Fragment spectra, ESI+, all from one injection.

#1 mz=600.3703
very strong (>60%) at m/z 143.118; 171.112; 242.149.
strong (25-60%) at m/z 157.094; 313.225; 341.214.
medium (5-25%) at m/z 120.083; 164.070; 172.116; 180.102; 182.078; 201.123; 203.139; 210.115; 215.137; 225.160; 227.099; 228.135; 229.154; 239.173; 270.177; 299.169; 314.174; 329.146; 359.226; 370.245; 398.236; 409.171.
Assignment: C27H50N7O8+; most likely C27H49N7O8 as [M+H]+. No structure assigned. (p = 0.94). Elutes at 244 s.
Peak formulas, by exact mass: m/z 143.118 C7H15N2O+ | m/z 164.070 C9H10NO2+ | m/z 171.112 C8H15N2O2+ | m/z 180.102 C10H14NO2+ | m/z 201.123 C9H17N2O3+ | m/z 203.139 C9H19N2O3+ | m/z 210.115 C14H14N2+• | m/z 225.160 C12H21N2O2+ | m/z 227.099 C5H15N4O6+ | m/z 229.154 C11H21N2O3+ | m/z 239.173 C11H21N5O+• | m/z 242.149 C11H20N3O3+ | m/z 270.177 C8H24N5O5+ | m/z 314.174 C19H24NO3+ | m/z 341.214 C11H29N6O6+ | m/z 359.226 C14H29N7O4+• | m/z 370.245 C17H32N5O4+ | m/z 398.236 C13H32N7O7+ | m/z 409.171 C20H27NO8+•

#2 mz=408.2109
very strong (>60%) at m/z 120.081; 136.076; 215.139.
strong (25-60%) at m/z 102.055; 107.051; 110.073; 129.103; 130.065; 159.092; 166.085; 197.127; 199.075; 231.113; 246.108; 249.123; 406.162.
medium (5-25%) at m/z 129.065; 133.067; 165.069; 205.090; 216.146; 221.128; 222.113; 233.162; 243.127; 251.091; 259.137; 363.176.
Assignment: The ion is C20H30N3O6+. (p = 0.93). Elutes at 234 s.
Candidates for C20H29N3O6 [M+H]+, with the chance of each: Glu-Ile-Phe, CCC(C)C(NC(=O)C(N)CCC(=O)O)C(=O)NC(Cc1ccccc1)C(=O)O (15%) | not listed (85%)
Peak formulas, by exact mass: m/z 102.055 C4H8NO2+ | m/z 120.081 C8H10N+ | m/z 129.065 C5H9N2O2+ | m/z 130.065 C9H8N+ | m/z 136.076 C8H10NO+ | m/z 159.092 C10H11N2+ | m/z 165.069 C13H9+ | m/z 199.075 C13H11O2+ | m/z 215.139 C10H19N2O3+ | m/z 221.128 C12H17N2O2+ | m/z 231.113 C13H15N2O2+ | m/z 246.108 C9H16N3O5+ | m/z 249.123 C13H17N2O3+ | m/z 251.091 C13H15O5+

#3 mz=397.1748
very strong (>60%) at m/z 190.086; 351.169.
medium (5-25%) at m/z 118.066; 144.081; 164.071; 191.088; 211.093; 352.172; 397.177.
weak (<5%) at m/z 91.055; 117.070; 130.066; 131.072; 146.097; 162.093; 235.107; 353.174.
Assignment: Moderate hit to Benazeprilat, O=C(O)CN1C(=O)C(NC(CCc2ccccc2)C(=O)O)CCc2ccccc21; C22H24N2O5 as [M+H]+. The formula is firmer than the structure. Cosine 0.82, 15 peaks. Elutes at 255 s.
Peak formulas, by exact mass: m/z 91.055 C7H7+ | m/z 117.070 C9H9+ | m/z 118.066 C8H8N+ | m/z 144.081 C10H10N+ | m/z 146.097 C10H12N+ | m/z 164.071 C9H10NO2+ | m/z 190.086 C11H12NO2+ | m/z 235.107 C12H15N2O3+ | m/z 351.169 C21H23N2O3+ (CH2O2 lost) | m/z 397.177 C22H25N2O5+ (precursor)

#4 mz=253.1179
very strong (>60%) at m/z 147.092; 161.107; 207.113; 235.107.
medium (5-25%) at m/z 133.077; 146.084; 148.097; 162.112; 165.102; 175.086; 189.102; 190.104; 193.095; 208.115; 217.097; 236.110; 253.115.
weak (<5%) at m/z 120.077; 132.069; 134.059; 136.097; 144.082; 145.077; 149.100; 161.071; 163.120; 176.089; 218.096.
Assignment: C12H17N2O4+; most likely C12H16N2O4 as [M+H]+. No structure assigned. (p = 0.99). Elutes at 210 s.
Candidates for C12H16N2O4 [M+H]+, with the chance of each: 3-ethyl-2,5-pyrazinedipropanoic acid, CCc1nc(CCC(=O)O)cnc1CCC(=O)O (43%) | Cc1nc(CCC(=O)O)c(C)nc1CCC(=O)O (11%) | O=C(O)CCCc1cnc(CCCC(=O)O)cn1 (in silico) (3%) | not listed (43%)
Peak formulas, by exact mass: m/z 133.077 C8H9N2+ | m/z 145.077 C9H9N2+ | m/z 147.092 C9H11N2+ | m/z 161.107 C10H13N2+ (C2H4O4 lost) | m/z 165.102 C9H13N2O+ (C3H4O3 lost) | m/z 175.086 C10H11N2O+ (C2H6O3 lost) | m/z 189.102 C11H13N2O+ (CH2O2 + H2O lost) | m/z 207.113 C11H15N2O2+ (CH2O2 lost) | m/z 217.097 C12H13N2O2+ (2 H2O lost) | m/z 235.107 C12H15N2O3+ (H2O lost)

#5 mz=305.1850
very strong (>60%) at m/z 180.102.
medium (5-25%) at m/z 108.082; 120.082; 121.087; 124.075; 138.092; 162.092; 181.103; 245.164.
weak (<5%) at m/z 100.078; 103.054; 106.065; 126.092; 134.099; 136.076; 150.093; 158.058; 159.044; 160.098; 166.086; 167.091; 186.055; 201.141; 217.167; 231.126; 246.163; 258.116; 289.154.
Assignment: The ion is C17H25N2O3+. (p = 0.98). Elutes at 263 s.
Peak formulas, by exact mass: m/z 124.075 C7H10NO+ | m/z 138.092 C8H12NO+ | m/z 159.044 C10H7O2+ | m/z 162.092 C10H12NO+ | m/z 166.086 C9H12NO2+ | m/z 180.102 C10H14NO2+ | m/z 245.164 C15H21N2O+ (C2H4O2 lost)

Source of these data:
Organism or sample type: Homo sapiens
Mass spectrometer: maXis
Method: aqueous extract, maXis
Material: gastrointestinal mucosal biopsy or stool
Title: Human dataset
MassIVE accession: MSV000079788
